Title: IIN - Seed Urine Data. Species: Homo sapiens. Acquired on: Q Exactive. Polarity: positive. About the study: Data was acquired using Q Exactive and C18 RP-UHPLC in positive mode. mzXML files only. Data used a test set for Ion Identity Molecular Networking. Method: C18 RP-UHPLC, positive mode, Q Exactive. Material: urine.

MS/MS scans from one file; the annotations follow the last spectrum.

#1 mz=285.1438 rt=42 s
strong (>30%): 84.0445 [C4H6NO+] 97.0648 [C6H9O+ (C7H12N2O4 lost)] 100.0756 [C5H10NO+ (C8H11NO4 lost)] 111.0804 [C7H11O+ (C6H10N2O4 lost)] 129.0658 [C5H9N2O2+ (C8H12O3 lost)] 130.0499 [C5H8NO3+ (C8H13NO2 lost)] 139.0754 [C8H11O2+ (C5H10N2O3 lost)] 156.1020 [C8H14NO2+ (C5H7NO3 lost)] 169.1335 [C9H17N2O+ (C4H4O4 lost)]
medium (5-30%): 84.0808 [C5H10N+] 93.0699 [C7H9+ (C6H12N2O5 lost)] 101.0711 [C4H9N2O+ (C9H12O4 lost)] 102.0549 [C4H8NO2+ (C9H13NO3 lost)] 114.0662 114.0913 [C6H12NO+ (C7H9NO4 lost)] 147.0763 [C5H11N2O3+ (C8H10O2 lost)] 156.0768 180.1019 [C10H14NO2+ (C3H7NO3 lost)] 196.0459 205.0473 211.1078 [C10H15N2O3+ (C3H6O2 lost)] 240.1218 [C12H18NO4+ (CH3NO lost)]
#2 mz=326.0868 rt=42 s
strong (>30%): 132.0444 [C8H6NO+ (C6H10O7 lost)]
medium (5-30%): 115.0754 [C6H11O2+] 150.0549 [C8H8NO2+ (C6H8O6 lost)] 213.0483
weak (<5%): 69.0702 [C5H9+] 133.0858 194.1036 211.1055
#3 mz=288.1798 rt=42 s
strong (>30%): 85.0285 [C4H5O2+] 109.0760 288.1806 [precursor]
medium (5-30%): 60.0812 [C3H10N+] 81.0700 [C6H9+] 109.0649 [C7H9O+ (C7H17NO4 lost)] 116.0705 [C5H10NO2+ (C9H16O3 lost)] 118.0864 [C5H12NO2+ (C9H14O3 lost)] 126.1027 127.0754 [C7H11O2+ (C7H15NO3 lost)] 146.0922 153.0659 170.0919 183.1130 211.0957 [C11H15O4+ (C3H11NO lost)] 229.0670 243.0804 244.1449 256.1294
weak (<5%): 84.0446 [C4H6NO+] 91.0542 [C7H7+ (C7H19NO5 lost)] 144.1021 [C7H14NO2+ (C7H12O3 lost)]
#4 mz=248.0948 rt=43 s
strong (>30%): 86.0965 107.0491 [C7H7O+ (C3H11NO3S lost)] 135.0440 [C8H7O2+ (C2H11NO2S lost)] 153.0546 [C8H9O3+ (C2H9NOS lost)] 171.0651 [C8H11O4+ (C2H7NS lost)] 201.1233 231.0685 [C10H15O4S+ (NH3 lost)]
medium (5-30%): 70.0290 74.0239 79.0544 [C6H7+ (C4H11NO4S lost)] 83.0492 [C5H7O+ (C5H11NO3S lost)] 87.0998 88.0393 95.0491 [C6H7O+ (C4H11NO3S lost)] 109.0284 [C6H5O2+ (C4H13NO2S lost)] 111.0439 [C6H7O2+ (C4H11NO2S lost)] 125.0597 [C7H9O2+ (C3H9NO2S lost)] 132.1019 143.0159 [C6H7O2S+ (C4H11NO2 lost)] 166.0863 [C9H12NO2+ (CH6O2S lost)] 202.1267 248.0945 [precursor]
#5 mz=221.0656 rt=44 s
strong (>30%): 129.0182 [C5H5O4+ (C3H8O3 lost)] 139.0025 157.0132 [C6H5O5+ (C2H8O2 lost)] 157.0495 [C7H9O4+ (CH2O2 + H2O lost)] 185.0444 [C8H9O5+ (2 H2O lost)]
medium (5-30%): 68.9974 [C3HO2+ (C5H12O5 lost)] 89.9637 105.0182 [C3H5O4+ (C5H8O3 lost)] 111.0076 [C5H3O3+ (C3H10O4 lost)] 116.9745 131.9854 132.9694 133.0495 [C5H9O4+ (C3H4O3 lost)] 147.0286 [C5H7O5+ (C3H6O2 lost)] 149.9961 150.9801 160.9645 174.9911 175.0864 175.9750 178.9748 193.0018
#6 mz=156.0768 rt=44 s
strong (>30%): 110.0712 [C5H8N3+ (CH2O2 lost)] 112.0756
medium (5-30%): 84.0808 [C5H10N+ (CN2O2 lost)] 95.0603 [C5H7N2+ (CH3NO2 lost)] 97.0648 114.0662 [C4H8N3O+ (C2H2O lost)] 137.0428 138.0914 156.0765 [precursor]
weak (<5%): 57.0339 [C3H5O+ (C3H5N3O lost)] 83.0604 [C4H7N2+ (C2H3NO2 lost)]
#7 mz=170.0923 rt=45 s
strong (>30%): 96.0681 109.0760 [C6H9N2+ (CH3NO2 lost)] 126.1024 [C6H12N3+ (CO2 lost)] 170.0926 [precursor]
medium (5-30%): 95.0127 [C5H3O2+ (C2H9N3 lost)] 97.0652 [C6H9O+ (CH3N3O lost)] 97.0760 [C5H9N2+ (C2H3NO2 lost)] 100.0756 [C5H10NO+ (C2H2N2O lost)] 110.0600 [C6H8NO+ (CH4N2O lost)] 111.0440 [C6H7O2+ (CH5N3 lost)] 123.0552 [C6H7N2O+ (CH5NO lost)] 124.0393 [C6H6NO2+ (CH6N2 lost)] 124.0757 124.0869 [C6H10N3+ (CH2O2 lost)] 125.0597 125.0709 [C6H9N2O+ (CH3NO lost)] 147.0251 152.0705
weak (<5%): 70.0654 [C4H8N+ (C3H4N2O2 lost)] 72.0810 [C4H10N+ (C3H2N2O2 lost)] 83.0604 [C4H7N2+ (C3H5NO2 lost)] 153.0659 [C7H9N2O2+ (NH3 lost)]
#8 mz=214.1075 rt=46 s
strong (>30%): 70.0654 [C4H8N+ (C6H8O4 lost)] 72.0810 [C4H10N+ (C6H6O4 lost)] 81.0336 [C5H5O+ (C5H11NO3 lost)] 121.0647 [C8H9O+ (C2H7NO3 lost)] 152.1069 [C9H14NO+ (CH2O3 lost)] 170.1175 [C9H16NO2+ (CO2 lost)]
medium (5-30%): 93.0698 [C7H9+ (C3H7NO4 lost)] 95.0854 [C7H11+ (C3H5NO4 lost)] 96.0443 [C5H6NO+ (C5H10O3 lost)] 100.0756 [C5H10NO+ (C5H6O3 lost)] 109.1012 [C8H13+ (C2H3NO4 lost)] 112.0755 [C6H10NO+ (C4H6O3 lost)] 135.0803 [C9H11O+ (CH5NO3 lost)] 137.0596 [C8H9O2+ (C2H7NO2 lost)] 144.0808 149.9960 151.0749 [C9H11O2+ (CH5NO2 lost)] 153.0904 [C9H13O2+ (CH3NO2 lost)] 155.0701 [C8H11O3+ (C2H5NO lost)] 170.1533 198.1124 198.1485
#9 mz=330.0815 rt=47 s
strong (>30%): 136.0394 [C7H6NO2+ (C6H10O7 lost)] 154.0499 [C7H8NO3+ (C6H8O6 lost)]
medium (5-30%): 73.0288 [C3H5O2+] 85.0285 [C4H5O2+] 113.0232 [C5H5O3+] 114.0662 116.0706 [C5H10NO2+] 131.0339 [C5H7O4+ (C8H9NO5 lost)] 141.0183 [C6H5O4+ (C7H11NO5 lost)] 153.1022 155.0681 156.1019 187.1081 241.1009
weak (<5%): 84.0808 [C5H10N+] 130.0499 [C5H8NO3+] 138.0912 [C8H12NO+ (C5H4O8 lost)] 159.0287 [C6H7O5+ (C7H9NO4 lost)] 242.0513 [C6H12NO9+ (C7H4 lost)] 285.1454
#10 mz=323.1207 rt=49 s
strong (>30%): 323.1212 [precursor]
medium (5-30%): 123.0529 [C4H8N2NaO+] 151.0479 [C5H8N2NaO2+ (C8H12O4 lost)] 152.0319 [C5H7NNaO3+ (C8H13NO3 lost)] 169.0582 [C5H10N2NaO3+ (C8H10O3 lost)] 195.0629 [C8H12NaO4+ (C5H8N2O2 lost)] 278.0988 [C12H17NNaO5+ (CH3NO lost)] 306.0940 [C13H17NNaO6+ (NH3 lost)]
weak (<5%): 61.0400 85.0285 [C4H5O2+] 114.0664 116.0705 [C5H10NO2+] 176.0682 [C8H11NNaO2+ (C5H9NO4 lost)] 217.0527 275.9855 307.0983
#11 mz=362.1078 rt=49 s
strong (>30%): 116.0706 125.0597 [C7H9O2+] 169.0495 [C8H9O4+ (C6H11NO6 lost)] 188.0706 [C11H10NO2+ (C3H10O8 lost)]
medium (5-30%): 70.0653 85.0284 [C4H5O2+] 86.0963 111.0440 [C6H7O2+] 114.0662 146.0600 151.0390 [C8H7O3+] 151.0755 [C9H11O2+] 171.0764 205.0973 261.0553
weak (<5%): 154.0501 [C7H8NO3+] 219.0804 303.0750
#12 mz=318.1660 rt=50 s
strong (>30%): 86.0965 [C5H12N+] 114.0661 [C4H8N3O+] 132.1020 [C6H14NO2+ (C7H10N2O4 lost)] 159.0764 [C6H11N2O3+ (C7H13NO3 lost)] 187.0713 [C7H11N2O4+ (C6H13NO2 lost)]
medium (5-30%): 61.0401 85.0286 [C4H5O2+] 100.0756 [C5H10NO+] 110.0711 [C5H8N3+] 113.0706 [C5H9N2O+] 121.0648 [C8H9O+ (C5H15N3O5 lost)] 141.0545 [C7H9O3+ (C6H15N3O3 lost)] 142.0497 [C6H8NO3+ (C7H16N2O3 lost)] 143.1173 [C7H15N2O+ (C6H9NO5 lost)] 169.1335 [C9H17N2O+ (C4H7NO5 lost)] 189.1233 [C8H17N2O3+ (C5H7NO3 lost)] 198.0873 [C8H12N3O3+ (C5H12O3 lost)] 211.0866 216.0544 234.0645 258.0759 301.1180
#13 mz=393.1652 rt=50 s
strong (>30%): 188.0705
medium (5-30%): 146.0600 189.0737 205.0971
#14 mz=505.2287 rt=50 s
strong (>30%): 84.0444 [C4H6NO+] 129.0657 [C5H9N2O2+] 130.0498 [C5H8NO3+] 137.0597 [C8H9O2+] 154.0862 [C8H12NO2+] 172.0967 [C8H14NO3+] 188.0707 [C11H10NO2+] 265.1181 [C13H17N2O4+] 283.1280 [C13H19N2O5+] 301.1385 [C13H21N2O6+]
medium (5-30%): 81.0702 [C6H9+] 83.0604 [C4H7N2+] 101.0708 [C4H9N2O+] 109.0648 [C7H9O+] 126.0915 [C7H12NO+] 127.0753 [C7H11O2+] 146.0600 [C9H8NO+] 147.0764 [C5H11N2O3+] 155.0701 [C8H11O3+] 238.1069 [C12H16NO4+] 256.1173 [C12H18NO5+] 284.1112
#15 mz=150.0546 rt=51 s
strong (>30%): 86.0601 132.0443 [C8H6NO+ (H2O lost)]
medium (5-30%): 61.0400 89.0183 98.0236 [C4H4NO2+ (C4H4 lost)] 133.0480 150.0550 [precursor]
#16 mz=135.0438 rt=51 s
strong (>30%): 79.0544 [C6H7+ (C2O2 lost)] 91.0542 [C7H7+ (CO2 lost)] 107.0491 [C7H7O+ (CO lost)] 124.0393 135.0441 [precursor]
medium (5-30%): 56.9653 57.0340 59.0496 69.0338 [C4H5O+ (C4H2O lost)] 74.0603 80.0497 88.0757 93.0699 95.0489 96.0444 105.0334 [C7H5O+ (CH2O lost)] 106.0649 107.0605 107.0852 108.0447 119.0854
weak (<5%): 71.0495
#17 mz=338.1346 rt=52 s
strong (>30%): 120.0808 [C8H10N+] 162.0550 [C9H8NO2+ (C6H12N2O4 lost)] 235.1076 [C12H15N2O3+ (C3H5NO3 lost)]
medium (5-30%): 74.0238 [C2H4NO2+] 100.0756 [C5H10NO+] 114.0662 [C4H8N3O+] 127.0755 [C7H11O2+] 130.0650 [C9H8N+] 132.0808 [C9H10N+] 146.0601 [C9H8NO+ (C6H12N2O5 lost)] 163.0586 188.0704 [C11H10NO2+ (C4H10N2O4 lost)] 189.1021 [C11H13N2O+ (C4H7NO5 lost)] 218.0805 [C12H12NO3+ (C3H8N2O3 lost)] 229.0978 [C13H13N2O2+ (C2H7NO4 lost)] 236.1105 237.0182 255.0280 263.1017 [C13H15N2O4+ (C2H5NO2 lost)] 278.1493 279.1330 [C14H19N2O4+ (CHNO2 lost)] 302.1017
#18 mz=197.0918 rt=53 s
strong (>30%): 121.0284 [C7H5O2+ (C2H8N2O lost)] 136.0757 [C8H10NO+ (CH3NO2 lost)]
medium (5-30%): 87.0441 [C4H7O2+ (C5H6N2O lost)] 109.0760 [C6H9N2+ (C3H4O3 lost)] 111.0440 [C6H7O2+ (C3H6N2O lost)] 122.0317 134.0963 140.0455 151.0864 [C8H11N2O+ (CH2O2 lost)] 154.0862 [C8H12NO2+ (HNCO lost)] 162.0549 [C9H8NO2+ (H2O + NH3 lost)] 179.0816 [C9H11N2O2+ (H2O lost)] 180.0653 [C9H10NO3+ (NH3 lost)] 197.0922 [precursor]
weak (<5%): 84.0808 [C5H10N+ (C4H3NO3 lost)]
#19 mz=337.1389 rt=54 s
strong (>30%): 120.0808 [C8H10N+] 162.0550 [C9H8NO2+ (C7H13NO4 lost)] 188.0706 [C11H10NO2+ (C5H11NO4 lost)] 229.0972 [C13H13N2O2+ (C3H8O4 lost)] 235.1075 [C12H15N2O3+ (C4H6O3 lost)]
medium (5-30%): 100.0755 [C5H10NO+] 114.0660 127.0754 [C7H11O2+] 130.0652 [C9H8N+] 132.0808 [C9H10N+] 144.0807 [C10H10N+ (C6H11NO6 lost)] 146.0598 [C9H8NO+ (C7H13NO5 lost)] 156.0806 [C11H10N+ (C5H11NO6 lost)] 188.0548 [C7H10NO5+ (C9H11NO lost)] 218.0810 [C12H12NO3+ (C4H9NO3 lost)] 246.1124 [C14H16NO3+ (C2H5NO3 lost)] 263.1028 [C13H15N2O4+ (C3H6O2 lost)] 278.1492 279.1339 [C14H19N2O4+ (C2H2O2 lost)] 301.1176 [C16H17N2O4+ (2 H2O lost)] 302.1009 [C16H16NO5+ (H2O + NH3 lost)] 319.1284 [C16H19N2O5+ (H2O lost)]
#20 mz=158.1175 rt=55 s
strong (>30%): 83.0492 [C5H7O+ (C3H9NO lost)] 140.1069 [C8H14NO+ (H2O lost)] 158.1176 [precursor]
medium (5-30%): 55.0547 [C4H7+ (C4H9NO2 lost)] 112.1120 [C7H14N+ (CH2O2 lost)] 132.0807
weak (<5%): 98.0600 [C5H8NO+ (C3H8O lost)] 130.0651 141.1105
#21 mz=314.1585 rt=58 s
strong (>30%): 85.0285 [C4H5O2+] 314.1591 [precursor]
medium (5-30%): 60.0812 [C3H10N+] 79.0543 [C6H7+] 107.0491 [C7H7O+] 125.0597 [C7H9O2+ (C8H15NO4 lost)] 135.0440 [C8H7O2+ (C7H17NO4 lost)] 144.1019 [C7H14NO2+ (C8H10O4 lost)] 149.0596 [C9H9O2+ (C6H15NO4 lost)] 153.0546 [C8H9O3+ (C7H15NO3 lost)] 209.0809 [C11H13O4+ (C4H11NO2 lost)] 255.0857 [C12H15O6+ (C3H9N lost)]
weak (<5%): 114.0660
#22 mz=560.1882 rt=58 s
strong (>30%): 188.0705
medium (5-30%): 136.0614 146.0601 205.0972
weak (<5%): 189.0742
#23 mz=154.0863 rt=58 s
strong (>30%): 81.0700 [C6H9+ (C2H3NO2 lost)] 93.0699 [C7H9+ (CH3NO2 lost)] 109.0647 [C7H9O+ (CH3NO lost)] 113.9637 136.0393 136.0756 [C8H10NO+ (H2O lost)] 154.0862 [precursor]
medium (5-30%): 72.9374 79.0543 [C6H7+ (C2H5NO2 lost)] 95.0491 [C6H7O+ (C2H5NO lost)] 107.0853 108.0444 [C6H6NO+ (C2H6O lost)] 108.0807 [C7H10N+ (CH2O2 lost)] 110.0600 [C6H8NO+ (C2H4O lost)] 111.0440 [C6H7O2+ (C2H5N lost)] 112.0756 [C6H10NO+ (C2H2O lost)] 125.0709 126.0550 [C6H8NO2+ (C2H4 lost)] 126.0913 [C7H12NO+ (CO lost)] 127.0753 [C7H11O2+ (HCN lost)] 131.9743 137.0596 [C8H9O2+ (NH3 lost)]
#24 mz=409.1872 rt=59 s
strong (>30%): 188.0705 [C11H10NO2+]
medium (5-30%): 146.0599 [C9H8NO+] 189.0739 205.0973 [C11H13N2O2+]
#25 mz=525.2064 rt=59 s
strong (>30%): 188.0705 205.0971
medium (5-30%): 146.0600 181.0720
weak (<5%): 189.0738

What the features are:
1 (285.1438): Tentative composition C13H21N2O5+.
2 (326.0868): Likely formula C14H15NO8 ([M+H]+, ion C14H16NO8+).
Candidates for C14H15NO8 [M+H]+, with the chance of each: 0.08 O=C1Nc2ccccc2C1OC1OC(C(=O)O)C(O)C(O)C1O (in silico) | 0.03 Dihyroxy-1H-indole glucuronide I, O=C(O)C1OC(Oc2cc3[nH]ccc3cc2O)C(O)C(O)C1O | 0.89 something else
3 (288.1798): Fragments are those of a acylcarnitine. Mass fits CAR 7:1;O, C14H25NO5, as [M+H]+.
4 (248.0948): Ion formula C10H18NO4S+; adduct and structure open.
5 (221.0656): Likely formula C8H12O7 ([M+H]+, ion C8H13O7+).
6 (156.0768): Likely formula C6H9N3O2 ([M+H]+, ion C6H10N3O2+).
Candidates for C6H9N3O2 [M+H]+, with the chance of each: 0.47 histidine, NC(Cc1c[nH]cn1)C(=O)O | 0.53 something else
7 (170.0923): Ion formula C7H12N3O2+; adduct and structure open.
8 (214.1075): Ion formula C10H16NO4+; adduct and structure open.
9 (330.0815): Likely formula C13H15NO9 ([M+H]+, ion C13H16NO9+). Class: Organooxygen compounds.
10 (323.1207): Likely formula C13H20N2O6 ([M+Na]+, ion C13H20N2NaO6+).
11 (362.1078): Ion formula C14H20NO10+; adduct and structure open.
12 (318.1660): Likely formula C13H23N3O6 ([M+H]+, ion C13H24N3O6+).
13 (393.1652): Unassigned.
14 (505.2287): Likely formula C24H32N4O8 ([M+H]+, ion C24H33N4O8+).
15 (150.0546): Ion formula C8H8NO2+; adduct and structure open.
16 (135.0438): Ion formula C8H7O2+; adduct and structure open.
17 (338.1346): Likely formula C15H19N3O6 ([M+H]+, ion C15H20N3O6+).
Candidates for C15H19N3O6 [M+H]+, with the chance of each: 0.09 Asp-Phe-Gly, NC(CC(=O)O)C(=O)NC(Cc1ccccc1)C(=O)NCC(=O)O | 0.04 NC(CC(=O)NC(Cc1ccccc1)C(=O)NCC(=O)O)C(=O)O (in silico) | 0.87 something else
18 (197.0918): Ion formula C9H13N2O3+; adduct and structure open.
19 (337.1389): Likely formula C16H20N2O6 ([M+H]+, ion C16H21N2O6+).
20 (158.1175): Likely formula C8H15NO2 ([M+H]+, ion C8H16NO2+).
Candidates for C8H15NO2 [M+H]+, with the chance of each: 0.10 N-(2-hydroxypropyl)-2-methylbut-2-enamide, CC=C(C)C(=O)NCC(C)O | 0.06 N-(3-hydroxypropyl)-2-methylbut-2-enamide, CC=C(C)C(=O)NCCCO | 0.84 something else
21 (314.1585): Ion formula C15H24NO6+; adduct and structure open. Class: Fatty Acyls.
22 (560.1882): Not annotated.
23 (154.0863): Tentative composition C8H12NO2+.
24 (409.1872): Ion formula C22H25N4O4+; adduct and structure open.
Candidates for C11H12N2O2 [2M+H]+, with the chance of each: 0.30 Tryptophan, NC(Cc1c[nH]c2ccccc12)C(=O)O | 0.70 something else
25 (525.2064): Unassigned.
